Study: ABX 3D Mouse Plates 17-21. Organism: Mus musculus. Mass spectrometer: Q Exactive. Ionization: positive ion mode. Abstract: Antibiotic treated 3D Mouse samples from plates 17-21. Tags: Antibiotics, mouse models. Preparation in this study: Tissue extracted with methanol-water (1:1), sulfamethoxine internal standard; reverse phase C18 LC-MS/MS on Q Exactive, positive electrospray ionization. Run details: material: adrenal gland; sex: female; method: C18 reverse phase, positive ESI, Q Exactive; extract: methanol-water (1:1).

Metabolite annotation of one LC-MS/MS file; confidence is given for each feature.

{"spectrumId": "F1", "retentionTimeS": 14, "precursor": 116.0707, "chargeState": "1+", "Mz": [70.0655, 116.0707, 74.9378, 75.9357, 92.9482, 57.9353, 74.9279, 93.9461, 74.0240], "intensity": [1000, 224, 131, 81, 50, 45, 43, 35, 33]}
Ion formula C5H10NO2+; adduct and structure open. May be an in-source fragment.
Peak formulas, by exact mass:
70.0655: C4H8N+ loss of CH2O2
116.0707: precursor

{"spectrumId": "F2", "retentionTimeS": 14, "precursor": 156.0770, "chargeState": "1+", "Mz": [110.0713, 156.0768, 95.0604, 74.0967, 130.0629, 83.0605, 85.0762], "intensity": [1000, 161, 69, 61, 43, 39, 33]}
Ion formula C6H10N3O2+; adduct and structure open.
Peak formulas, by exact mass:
95.0604: C5H7N2+ loss of CH3NO2
110.0713: C5H8N3+ loss of CH2O2
156.0768: precursor

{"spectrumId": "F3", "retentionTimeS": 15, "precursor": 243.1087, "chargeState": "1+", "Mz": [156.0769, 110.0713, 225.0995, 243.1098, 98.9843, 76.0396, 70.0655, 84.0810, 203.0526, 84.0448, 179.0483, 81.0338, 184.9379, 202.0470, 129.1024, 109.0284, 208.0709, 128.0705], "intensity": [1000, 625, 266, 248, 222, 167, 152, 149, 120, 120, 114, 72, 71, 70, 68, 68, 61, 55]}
Ion formula C9H15N4O4+; adduct and structure open. Likely class: Carboxylic acids and derivatives.
Peak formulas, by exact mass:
70.0655: C4H8N+
76.0396: C2H6NO2+
81.0338: C5H5O+
84.0448: C4H6NO+
84.0810: C5H10N+
109.0284: C6H5O2+
110.0713: C5H8N3+
128.0705: C6H10NO2+
129.1024: C6H13N2O+
156.0769: C6H10N3O2+ loss of C3H5NO2
208.0709: C9H10N3O3+ loss of H2O + NH3
243.1098: precursor

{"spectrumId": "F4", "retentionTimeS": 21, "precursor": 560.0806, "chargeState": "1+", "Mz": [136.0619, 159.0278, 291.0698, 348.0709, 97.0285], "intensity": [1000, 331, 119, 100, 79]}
[M+H]+ of C15H23N5O14P2: Adenosine 5'-diphosphoribose, Nc1ncnc2c1ncn2C1OC(COP(=O)(O)OP(=O)(O)OCC(O)C(O)C(O)C=O)C(O)C1O, or an isomer much like it.
Peak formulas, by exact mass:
97.0285: C5H5O2+
136.0619: C5H6N5+
159.0278: C4H5N3O4+•
Possible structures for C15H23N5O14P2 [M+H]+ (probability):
Adenosine 5'-diphosphoribose, Nc1ncnc2c1ncn2C1OC(COP(=O)(O)OP(=O)(O)OCC2OC(O)C(O)C2O)C(O)C1O: 13%
not listed: 87%

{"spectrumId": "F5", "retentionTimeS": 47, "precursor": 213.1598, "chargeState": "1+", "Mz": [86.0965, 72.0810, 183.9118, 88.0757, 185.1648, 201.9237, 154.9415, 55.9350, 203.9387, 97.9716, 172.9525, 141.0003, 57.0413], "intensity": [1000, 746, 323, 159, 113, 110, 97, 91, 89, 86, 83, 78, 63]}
Ion formula C11H21N2O2+; adduct and structure open.
Peak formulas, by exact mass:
72.0810: C4H10N+
86.0965: C5H12N+
88.0757: C4H10NO+
185.1648: C10H21N2O+ loss of CO

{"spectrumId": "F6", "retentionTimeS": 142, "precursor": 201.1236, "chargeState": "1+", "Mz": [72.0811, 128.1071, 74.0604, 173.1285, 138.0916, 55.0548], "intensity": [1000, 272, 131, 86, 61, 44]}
Ion formula C9H17N2O3+; adduct and structure open.
Peak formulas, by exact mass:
55.0548: C4H7+
72.0811: C4H10N+
74.0604: C3H8NO+
128.1071: C7H14NO+ loss of C2H3NO2
138.0916: C8H12NO+ loss of CH5NO2
173.1285: C8H17N2O2+ loss of CO

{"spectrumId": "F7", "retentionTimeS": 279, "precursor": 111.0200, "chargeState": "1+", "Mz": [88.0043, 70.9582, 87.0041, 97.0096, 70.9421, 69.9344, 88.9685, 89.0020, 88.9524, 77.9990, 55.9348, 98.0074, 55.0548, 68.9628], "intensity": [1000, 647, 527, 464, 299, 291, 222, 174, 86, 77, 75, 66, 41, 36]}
Unknown.

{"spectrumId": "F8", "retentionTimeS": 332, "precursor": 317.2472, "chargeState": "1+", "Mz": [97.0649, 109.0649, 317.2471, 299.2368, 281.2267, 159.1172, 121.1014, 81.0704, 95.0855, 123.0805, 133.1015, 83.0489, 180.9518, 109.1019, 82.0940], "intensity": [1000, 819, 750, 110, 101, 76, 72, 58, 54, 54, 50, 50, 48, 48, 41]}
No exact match. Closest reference: a known compound, CC=C1C(=O)CC2C3CC=C4CC(=O)CCC4(C)C3CCC12C ([M+H]+ 313.2162), shifted by +4.0313 (+H4). Ion C21H33O2+, neutral C21H32O2. Reads as four more hydrogens. The scaffold is a hypothesis.
Peak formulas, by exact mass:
81.0704: C6H9+
83.0489: C5H7O+
95.0855: C7H11+
97.0649: C6H9O+
109.0649: C7H9O+
109.1019: C8H13+
121.1014: C9H13+
123.0805: C8H11O+
133.1015: C10H13+
159.1172: C12H15+
281.2267: C21H29+ loss of 2 H2O
299.2368: C21H31O+ loss of H2O
317.2471: precursor
